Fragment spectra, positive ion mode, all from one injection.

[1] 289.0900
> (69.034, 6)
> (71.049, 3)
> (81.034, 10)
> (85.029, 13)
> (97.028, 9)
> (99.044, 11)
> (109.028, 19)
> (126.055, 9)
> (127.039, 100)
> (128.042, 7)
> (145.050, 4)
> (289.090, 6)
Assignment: Composition C12H17O8+; not identified further. (p = 1.00). Retention time: 21 s.
Peak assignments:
  69.034 = C4H5O+
  81.034 = C5H5O+
  85.029 = C4H5O2+
  97.028 = C5H5O2+
  99.044 = C5H7O2+
  109.028 = C6H5O2+
  127.039 = C6H7O3+
  289.090 = C12H17O8+ precursor

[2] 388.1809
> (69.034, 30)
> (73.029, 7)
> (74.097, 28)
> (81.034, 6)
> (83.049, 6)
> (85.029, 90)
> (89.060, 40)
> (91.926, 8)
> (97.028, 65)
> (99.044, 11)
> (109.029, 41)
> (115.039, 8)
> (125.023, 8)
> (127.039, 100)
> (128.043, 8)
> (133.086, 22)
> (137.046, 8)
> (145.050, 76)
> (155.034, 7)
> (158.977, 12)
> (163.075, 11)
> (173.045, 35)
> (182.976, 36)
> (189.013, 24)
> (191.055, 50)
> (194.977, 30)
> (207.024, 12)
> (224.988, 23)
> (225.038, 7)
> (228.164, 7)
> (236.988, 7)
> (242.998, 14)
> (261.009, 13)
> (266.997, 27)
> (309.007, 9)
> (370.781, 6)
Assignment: Composition C14H30NO11+; not identified further. (p = 0.97). Retention time: 21 s.
Peak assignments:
  69.034 = C4H5O+
  73.029 = C3H5O2+
  81.034 = C5H5O+
  83.049 = C5H7O+
  85.029 = C4H5O2+
  89.060 = C4H9O2+
  97.028 = C5H5O2+
  99.044 = C5H7O2+
  109.029 = C6H5O2+
  115.039 = C5H7O3+
  125.023 = C6H5O3+
  127.039 = C6H7O3+
  133.086 = C6H13O3+
  145.050 = C6H9O4+
  155.034 = C7H7O4+
  158.977 = CH3O9+
  163.075 = C10H11O2+
  173.045 = C7H9O5+
  182.976 = C3H3O9+
  191.055 = C7H11O6+
  194.977 = C4H3O9+

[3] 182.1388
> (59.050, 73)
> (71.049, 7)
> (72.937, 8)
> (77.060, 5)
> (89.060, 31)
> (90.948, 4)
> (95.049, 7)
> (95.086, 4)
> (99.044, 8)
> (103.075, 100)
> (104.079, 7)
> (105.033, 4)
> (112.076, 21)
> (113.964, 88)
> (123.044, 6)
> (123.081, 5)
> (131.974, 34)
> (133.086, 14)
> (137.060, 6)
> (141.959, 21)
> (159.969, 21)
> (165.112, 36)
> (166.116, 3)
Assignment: Composition C7H20NO4+; not identified further. (p = 1.00). Retention time: 47 s.
Peak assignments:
  59.050 = C3H7O+
  71.049 = C4H7O+
  77.060 = C3H9O2+
  89.060 = C4H9O2+ loss of C3H11NO2
  95.049 = C6H7O+ loss of CH13NO3
  99.044 = C5H7O2+ loss of C2H13NO2
  103.075 = C5H11O2+ loss of C2H9NO2
  133.086 = C6H13O3+ loss of CH7NO
  165.112 = C7H17O4+ loss of NH3

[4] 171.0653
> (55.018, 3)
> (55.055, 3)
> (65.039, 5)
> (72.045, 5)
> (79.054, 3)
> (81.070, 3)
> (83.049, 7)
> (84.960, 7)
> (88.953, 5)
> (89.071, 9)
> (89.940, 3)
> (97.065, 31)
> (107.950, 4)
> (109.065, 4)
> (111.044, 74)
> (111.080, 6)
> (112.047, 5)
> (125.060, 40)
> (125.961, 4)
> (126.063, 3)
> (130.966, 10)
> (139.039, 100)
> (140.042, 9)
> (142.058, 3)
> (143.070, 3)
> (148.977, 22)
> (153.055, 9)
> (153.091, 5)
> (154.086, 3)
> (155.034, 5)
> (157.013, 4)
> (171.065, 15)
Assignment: Level 3: related to the [M+H-H2O]+ ion of 3,4-Dihydroxymandelic acid, O=C(O)C(O)c1ccc(O)c(O)c1, with +H4 (+4.0313 Da). Ion formula C8H11O4+. The scaffold is a hypothesis. Retention time: 58 s.
Peak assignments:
  65.039 = C5H5+
  83.049 = C5H7O+ loss of C3H4O3
  97.065 = C6H9O+ loss of C2H2O3
  109.065 = C7H9O+ loss of CH2O3
  111.044 = C6H7O2+ loss of C2H4O2
  125.060 = C7H9O2+ loss of CH2O2
  139.039 = C7H7O3+ loss of CH4O
  143.070 = C7H11O3+ loss of CO
  153.055 = C8H9O3+ loss of H2O
  171.065 = C8H11O4+ precursor

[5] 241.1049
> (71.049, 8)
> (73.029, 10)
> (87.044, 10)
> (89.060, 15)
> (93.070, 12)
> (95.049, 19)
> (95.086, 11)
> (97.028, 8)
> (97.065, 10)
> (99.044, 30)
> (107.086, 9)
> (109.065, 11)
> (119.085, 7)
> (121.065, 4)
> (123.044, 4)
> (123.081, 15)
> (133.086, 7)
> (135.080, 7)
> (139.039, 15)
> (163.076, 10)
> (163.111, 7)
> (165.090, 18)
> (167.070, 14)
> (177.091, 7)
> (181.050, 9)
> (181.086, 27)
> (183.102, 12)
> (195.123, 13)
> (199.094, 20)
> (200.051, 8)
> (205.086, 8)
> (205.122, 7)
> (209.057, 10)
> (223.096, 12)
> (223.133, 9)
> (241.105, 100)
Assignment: Composition C10H18NaO5+; not identified further. Another ion of the same compound would help confirm this. (p = 0.95). Retention time: 87 s.
Peak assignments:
  71.049 = C4H7O+
  73.029 = C3H5O2+
  87.044 = C4H7O2+
  89.060 = C4H9O2+
  93.070 = C7H9+
  95.049 = C6H7O+
  95.086 = C7H11+
  97.028 = C5H5O2+
  97.065 = C6H9O+
  99.044 = C5H7O2+
  107.086 = C8H11+
  109.065 = C7H9O+
  119.085 = C9H11+
  121.065 = C8H9O+
  123.044 = C7H7O2+
  123.081 = C8H11O+
  133.086 = C6H13O3+
  135.080 = C9H11O+
  139.039 = C7H7O3+
  163.076 = C10H11O2+ loss of H7NaO3
  165.090 = C8H14NaO2+ loss of C2H4O3
  167.070 = C9H11O3+ loss of CH7NaO2
  181.086 = C10H13O3+ loss of H5NaO2
  183.102 = C10H15O3+ loss of H3NaO2
  199.094 = C8H16NaO4+ loss of C2H2O
  241.105 = C10H18NaO5+ precursor

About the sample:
Organism or sample type: Homo sapiens
MS platform: Q Exactive
Extract: ethanol-water (9:1)
Material: oral cavity swab
Method: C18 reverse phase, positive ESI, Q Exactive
Time: day 2
